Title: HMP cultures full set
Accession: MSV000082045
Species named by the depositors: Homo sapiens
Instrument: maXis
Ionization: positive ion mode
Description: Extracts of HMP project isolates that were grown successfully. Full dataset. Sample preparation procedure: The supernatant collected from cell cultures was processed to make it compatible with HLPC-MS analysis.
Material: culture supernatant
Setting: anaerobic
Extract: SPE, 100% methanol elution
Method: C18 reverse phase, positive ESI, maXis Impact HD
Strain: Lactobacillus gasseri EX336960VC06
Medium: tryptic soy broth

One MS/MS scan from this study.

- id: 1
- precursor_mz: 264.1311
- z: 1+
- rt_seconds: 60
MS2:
- 86.0970 <0.35> = C5H12N+
- 92.0628 <0.07> = C7H8+•
- 98.0603 <0.08> = C5H8NO+
- 101.1104 <0.06>
- 129.1013 <0.08> = C6H13N2O+
- 130.0652 <0.09> = C9H8N+
- 130.0862 <0.07> = C6H12NO2+
- 136.0735 <0.06> = C6H11NNaO+
- 147.1124 <0.12> = C6H15N2O2+
- 157.1328 <0.40> = C8H17N2O+
- 195.1085 <0.07> = C8H16N2NaO2+
- 202.7821 <0.05>
- 244.1657 <0.16>
- 264.1323 <1.00> = C11H19N3NaO3+ (precursor)
END
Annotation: Composition C11H19N3NaO3+; not identified further. This ion alone may not settle the call.
